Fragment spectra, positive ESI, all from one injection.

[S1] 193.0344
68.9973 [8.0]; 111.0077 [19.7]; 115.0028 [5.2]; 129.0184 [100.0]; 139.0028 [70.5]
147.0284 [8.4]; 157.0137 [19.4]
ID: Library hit: Citric acid; C6H8O7; [M+H]+; O=C(O)CC(O)(CC(=O)O)C(=O)O. Belongs to Carboxylic acids and derivatives. Retention 1.3 min. CE 32.
Assigned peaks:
  68.9973: C3HO2+
  111.0077: C5H3O3+
  115.0028: C4H3O4+
  129.0184: C5H5O4+
  147.0284: C5H7O5+
  157.0137: C6H5O5+

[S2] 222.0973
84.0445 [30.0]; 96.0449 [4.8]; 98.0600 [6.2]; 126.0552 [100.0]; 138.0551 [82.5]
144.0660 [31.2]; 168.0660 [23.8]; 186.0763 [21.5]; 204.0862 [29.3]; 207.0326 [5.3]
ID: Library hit: N-acetylglucosamine; C8H15NO6; [M+H]+; CC(O)=NC1C(O)OC(CO)C(O)C1O. The spectrum does not separate it from N-Acetyl-D-Mannosamine (CC(O)=NC(C=O)C(O)C(O)C(O)CO). Class: Organic oxygen compounds > Organooxygen compounds. Retention 1.3 min. CE 32.
Assigned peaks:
  84.0445: C4H6NO+
  96.0449: C5H6NO+
  98.0600: C5H8NO+
  126.0552: C6H8NO2+
  138.0551: C7H8NO2+
  144.0660: C6H10NO3+
  168.0660: C8H10NO3+
  186.0763: C8H12NO4+
  204.0862: C8H14NO5+

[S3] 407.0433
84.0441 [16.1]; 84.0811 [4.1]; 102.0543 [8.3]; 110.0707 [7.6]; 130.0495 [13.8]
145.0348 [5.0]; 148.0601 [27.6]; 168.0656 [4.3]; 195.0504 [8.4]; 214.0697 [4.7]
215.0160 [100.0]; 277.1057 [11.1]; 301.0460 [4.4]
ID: Composition C12H16NaO14+; not identified further. Another ion of the same compound would help confirm this. Retention 1.3 min. CE 32.
Assigned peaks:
  195.0504: C6H11O7+
  215.0160: C6H8NaO7+

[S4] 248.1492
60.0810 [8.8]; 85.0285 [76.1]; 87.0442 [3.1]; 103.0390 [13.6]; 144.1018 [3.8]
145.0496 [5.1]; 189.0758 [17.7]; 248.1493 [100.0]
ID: C11H21NO5, seen as [M+H]+: CAR 4:0;O. Class: acylcarnitine. Retention 1.3 min. CE 32.
Assigned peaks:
  60.0810: C3H10N+
  85.0285: C4H5O2+
  103.0390: C4H7O3+
  144.1018: C7H14NO2+
  189.0758: C8H13O5+
  248.1493: precursor

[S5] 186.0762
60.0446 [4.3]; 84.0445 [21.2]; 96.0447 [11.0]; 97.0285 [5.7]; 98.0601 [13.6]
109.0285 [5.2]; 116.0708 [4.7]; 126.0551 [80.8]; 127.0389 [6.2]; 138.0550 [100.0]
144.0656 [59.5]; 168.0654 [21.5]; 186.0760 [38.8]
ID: Composition C8H12NO4+; not identified further. Likely class: Organooxygen compounds. Possibly formed in the source. Retention 1.3 min. CE 32.
Assigned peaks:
  60.0446: C2H6NO+
  84.0445: C4H6NO+
  96.0447: C5H6NO+
  97.0285: C5H5O2+
  98.0601: C5H8NO+
  109.0285: C6H5O2+
  116.0708: C5H10NO2+
  126.0551: C6H8NO2+
  127.0389: C6H7O3+
  138.0550: C7H8NO2+
  144.0656: C6H10NO3+
  168.0654: C8H10NO3+
  186.0760: precursor

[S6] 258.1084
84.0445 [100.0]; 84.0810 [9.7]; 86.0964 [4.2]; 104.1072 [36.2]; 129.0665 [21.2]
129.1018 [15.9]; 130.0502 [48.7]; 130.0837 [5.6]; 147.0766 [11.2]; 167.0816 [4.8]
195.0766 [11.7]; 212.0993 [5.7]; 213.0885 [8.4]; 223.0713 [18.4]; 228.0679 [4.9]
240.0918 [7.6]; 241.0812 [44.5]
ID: Composition C10H16N3O5+; not identified further. Another ion of the same compound would help confirm this. Retention 1.3 min. CE 32.
Assigned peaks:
  84.0445: C4H6NO+
  84.0810: C5H10N+
  86.0964: C5H12N+
  129.0665: C5H9N2O2+
  129.1018: C6H13N2O+
  130.0502: C5H8NO3+
  147.0766: C5H11N2O3+
  167.0816: C8H11N2O2+
  195.0766: C9H11N2O3+
  223.0713: C10H11N2O4+
  241.0812: C10H13N2O5+

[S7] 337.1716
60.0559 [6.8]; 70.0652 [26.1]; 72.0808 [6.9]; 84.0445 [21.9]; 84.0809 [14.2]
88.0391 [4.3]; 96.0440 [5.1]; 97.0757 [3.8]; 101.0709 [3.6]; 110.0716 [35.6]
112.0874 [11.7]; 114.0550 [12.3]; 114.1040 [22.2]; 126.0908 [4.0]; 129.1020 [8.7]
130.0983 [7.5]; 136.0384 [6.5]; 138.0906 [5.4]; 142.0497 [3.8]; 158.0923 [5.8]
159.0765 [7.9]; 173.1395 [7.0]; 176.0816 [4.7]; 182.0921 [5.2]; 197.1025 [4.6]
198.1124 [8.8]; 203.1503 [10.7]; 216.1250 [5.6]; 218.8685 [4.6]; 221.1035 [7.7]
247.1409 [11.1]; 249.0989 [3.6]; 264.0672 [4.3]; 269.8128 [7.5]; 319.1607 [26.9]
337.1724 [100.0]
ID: Composition C12H25N4O7+; not identified further. Another ion of the same compound would help confirm this. Retention 1.3 min. CE 32.
Assigned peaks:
  70.0652: C4H8N+
  72.0808: C4H10N+
  84.0445: C4H6NO+
  84.0809: C5H10N+
  88.0391: C3H6NO2+
  96.0440: C5H6NO+
  97.0757: C5H9N2+
  101.0709: C4H9N2O+
  110.0716: C5H8N3+
  112.0874: C5H10N3+
  114.0550: C5H8NO2+
  126.0908: C7H12NO+
  129.1020: C6H13N2O+
  130.0983: C5H12N3O+
  136.0384: C5H4N4O+•
  138.0906: C8H12NO+
  142.0497: C6H8NO3+
  158.0923: C6H12N3O2+
  159.0765: C6H11N2O3+
  173.1395: C7H17N4O+
  176.0816: C9H10N3O+
  182.0921: C8H12N3O2+
  197.1025: C7H17O6+
  198.1124: C10H16NO3+
  203.1503: C8H19N4O2+
  221.1035: C10H13N4O2+
  247.1409: C9H19N4O4+
  249.0989: C11H13N4O3+
  319.1607: C12H23N4O6+
  337.1724: precursor

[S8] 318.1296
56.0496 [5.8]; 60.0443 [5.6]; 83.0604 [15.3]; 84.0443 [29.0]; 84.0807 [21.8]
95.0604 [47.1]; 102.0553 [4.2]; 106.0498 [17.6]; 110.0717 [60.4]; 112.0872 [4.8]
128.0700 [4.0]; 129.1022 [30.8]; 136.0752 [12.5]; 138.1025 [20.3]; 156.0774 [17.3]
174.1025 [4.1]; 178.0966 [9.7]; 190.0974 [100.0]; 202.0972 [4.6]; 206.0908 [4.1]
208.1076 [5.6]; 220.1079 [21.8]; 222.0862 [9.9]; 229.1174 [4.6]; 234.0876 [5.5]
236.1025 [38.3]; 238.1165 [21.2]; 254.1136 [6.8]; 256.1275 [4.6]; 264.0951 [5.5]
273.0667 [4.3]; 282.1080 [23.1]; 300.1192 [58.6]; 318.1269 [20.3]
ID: Ion formula probably C12H20N3O7+. Another ion of the same compound would help confirm this. Retention 1.3 min. CE 32.
Assigned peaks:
  56.0496: C3H6N+
  60.0443: C2H6NO+
  83.0604: C4H7N2+
  84.0443: C4H6NO+
  84.0807: C5H10N+
  95.0604: C5H7N2+
  102.0553: C4H8NO2+
  106.0498: C3H8NO3+
  110.0717: C5H8N3+
  112.0872: C5H10N3+
  128.0700: C6H10NO2+
  129.1022: C6H13N2O+
  136.0752: C8H10NO+
  138.1025: C7H12N3+
  156.0774: C6H10N3O2+
  174.1025: C10H12N3+
  190.0974: C10H12N3O+
  202.0972: C11H12N3O+
  208.1076: C10H14N3O2+
  220.1079: C11H14N3O2+
  234.0876: C11H12N3O3+
  236.1025: C11H14N3O3+
  254.1136: C11H16N3O4+
  282.1080: C12H16N3O5+
  300.1192: C12H18N3O6+
  318.1269: precursor

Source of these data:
Sample origin: Homo sapiens
MS platform: Thermo Q Exactive HF-X Orbitrap
Material: seminal plasma
Clinical group: low semen quality
Birth outcome: Not-live birth
Run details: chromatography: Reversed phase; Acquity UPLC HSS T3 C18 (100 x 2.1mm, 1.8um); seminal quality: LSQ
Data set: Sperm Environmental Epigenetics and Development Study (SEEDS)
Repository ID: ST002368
